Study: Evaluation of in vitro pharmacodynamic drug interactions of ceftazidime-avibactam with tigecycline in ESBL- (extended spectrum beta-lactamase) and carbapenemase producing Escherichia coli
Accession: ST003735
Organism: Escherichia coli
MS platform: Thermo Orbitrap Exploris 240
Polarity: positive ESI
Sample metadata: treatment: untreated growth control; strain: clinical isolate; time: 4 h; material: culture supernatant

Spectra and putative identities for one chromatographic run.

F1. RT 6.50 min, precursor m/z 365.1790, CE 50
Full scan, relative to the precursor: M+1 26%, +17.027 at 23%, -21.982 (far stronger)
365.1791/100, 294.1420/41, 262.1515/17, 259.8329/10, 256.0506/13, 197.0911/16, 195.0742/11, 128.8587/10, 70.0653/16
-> Peaks explained: 294.1420 C12H21N3NaO4+, 262.1515 C12H21N3NaO2+, 197.0911 C9H13N2O3+, 195.0742 C7H12N2NaO3+, 70.0653 C4H8N+. C15H26N4NaO5+; most likely C15H26N4O5 as [M+Na]+. No structure assigned. (p = 0.92)

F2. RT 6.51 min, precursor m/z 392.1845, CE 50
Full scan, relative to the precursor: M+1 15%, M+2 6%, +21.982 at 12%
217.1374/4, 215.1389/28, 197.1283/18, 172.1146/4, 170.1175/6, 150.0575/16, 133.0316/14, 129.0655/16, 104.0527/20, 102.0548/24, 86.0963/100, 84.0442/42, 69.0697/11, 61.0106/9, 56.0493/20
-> C16H30N3O6S+; most likely C16H29N3O6S as [M+H]+. No structure assigned. Class: Polypeptides. (p = 1.00).
Structure candidates for C16H29N3O6S [M+H]+, most likely first: Glu-Ile-Met, CCC(C)C(NC(=O)C(N)CCC(=O)O)C(=O)NC(CCSC)C(=O)O, p=46%; Glu-Leu-Met, CSCCC(NC(=O)C(CC(C)C)NC(=O)C(N)CCC(=O)O)C(=O)O, p=7%; none of these, p=47%

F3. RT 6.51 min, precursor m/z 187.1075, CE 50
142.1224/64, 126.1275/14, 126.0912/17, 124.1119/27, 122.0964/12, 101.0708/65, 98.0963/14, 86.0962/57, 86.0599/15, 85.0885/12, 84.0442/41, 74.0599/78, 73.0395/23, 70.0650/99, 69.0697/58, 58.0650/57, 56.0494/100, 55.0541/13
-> Peaks explained: 74.0599 C3H8NO+, 70.0650 C4H8N+, 56.0494 C3H6N+. The ion is C8H15N2O3+. May be an in-source fragment. (p = 0.96)

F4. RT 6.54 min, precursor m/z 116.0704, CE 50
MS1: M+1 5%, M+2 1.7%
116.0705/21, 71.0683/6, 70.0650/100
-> The ion is C5H10NO2+. Class: Carboxylic acids and derivatives. May be an in-source fragment. (p = 1.00)

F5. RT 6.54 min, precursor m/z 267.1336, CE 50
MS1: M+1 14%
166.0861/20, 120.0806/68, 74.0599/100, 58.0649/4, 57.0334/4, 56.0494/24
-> C13H18N2O4, seen as [M+H]+. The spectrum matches H-Thr-Phe-OH, CC(O)C(N)C(=O)NC(Cc1ccccc1)C(=O)O (MSI level 2).

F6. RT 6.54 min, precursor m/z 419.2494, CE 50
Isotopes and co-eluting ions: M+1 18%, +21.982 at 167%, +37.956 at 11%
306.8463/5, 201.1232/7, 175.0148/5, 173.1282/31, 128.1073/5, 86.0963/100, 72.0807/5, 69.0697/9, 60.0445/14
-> Fragment formulas: 173.1282 C8H17N2O2+, 86.0963 C5H12N+, 69.0697 C5H9+, 60.0445 C2H6NO+. C18H35N4O7+; most likely C18H34N4O7 as [M+H]+. No structure assigned. Class: Polypeptides. (p = 0.95)

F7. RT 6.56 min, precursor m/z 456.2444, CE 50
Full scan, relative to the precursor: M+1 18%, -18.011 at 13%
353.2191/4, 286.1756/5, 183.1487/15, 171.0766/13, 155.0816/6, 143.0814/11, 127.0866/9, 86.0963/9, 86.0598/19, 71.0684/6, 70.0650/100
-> C20H34N5O7+; most likely C20H33N5O7 as [M+H]+. No structure assigned. Class: Polypeptides. (p = 1.00)

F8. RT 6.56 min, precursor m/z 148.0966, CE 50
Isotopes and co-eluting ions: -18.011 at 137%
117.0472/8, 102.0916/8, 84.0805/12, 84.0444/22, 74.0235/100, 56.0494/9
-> The ion is C6H14NO3+. Class: Carboxylic acids and derivatives. (p = 1.00)

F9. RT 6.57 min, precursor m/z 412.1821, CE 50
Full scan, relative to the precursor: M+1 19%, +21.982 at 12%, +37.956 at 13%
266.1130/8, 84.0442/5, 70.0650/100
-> Fragments: 266.1130 C12H16N3O4+, 84.0442 C4H6NO+, 70.0650 C4H8N+. C17H26N5O7+; most likely C17H25N5O7 as [M+H]+. No structure assigned. (p = 0.97).
Structure candidates for C17H25N5O7 [M+H]+, most likely first: CC(NC(=O)C1CCCN1C(=O)CNC(=O)C1CCC(=O)N1)C(=O)NCC(=O)O (in silico), p=22%; none of these, p=78%

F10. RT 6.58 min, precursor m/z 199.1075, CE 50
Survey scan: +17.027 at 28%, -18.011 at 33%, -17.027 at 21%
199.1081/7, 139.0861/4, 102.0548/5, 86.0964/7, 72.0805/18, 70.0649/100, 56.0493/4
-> The ion is C9H15N2O3+. Class: Carboxylic acids and derivatives. (p = 1.00).
Structure candidates for C9H14N2O3 [M+H]+, most likely first: methyl 2-(pyrrolidine-2-carbonylamino)prop-2-enoate, C=C(NC(=O)C1CCCN1)C(=O)OC, p=12%; none of these, p=88%

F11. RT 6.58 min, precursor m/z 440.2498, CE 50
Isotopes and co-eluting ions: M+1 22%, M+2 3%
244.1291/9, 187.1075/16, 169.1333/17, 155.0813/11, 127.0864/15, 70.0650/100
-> Assigned ions: 187.1075 C8H15N2O3+, 169.1333 C9H17N2O+, 127.0864 C6H11N2O+, 70.0650 C4H8N+. C20H34N5O6+; most likely C20H33N5O6 as [M+H]+. No structure assigned. Class: Polypeptides. (p = 0.97).
Structure candidates for C20H33N5O6 [M+H]+, most likely first: CC(NC(=O)C1CCCN1C(=O)CNC(=O)C(NC(=O)C1CCCN1)C(C)C)C(=O)O (in silico), p=14%; none of these, p=86%

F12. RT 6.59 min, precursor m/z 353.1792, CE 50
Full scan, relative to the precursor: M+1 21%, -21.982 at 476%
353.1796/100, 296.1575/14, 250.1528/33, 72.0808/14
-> C14H26N4NaO5+; most likely C14H26N4O5 as [M+Na]+. No structure assigned. (p = 0.98).
Structure candidates for C14H26N4O5 [M+Na]+, most likely first: CC(C)C(N)C(=O)NCC(=O)NC(C(=O)NCC(=O)O)C(C)C (in silico), p=12%; CC(C)C(N)C(=O)NC(C(=O)NCC(=O)NCC(=O)O)C(C)C, p=7%; CC(C)C(NC(=O)CN)C(=O)NC(C(=O)NCC(=O)O)C(C)C (in silico), p=4%; none of these, p=77%
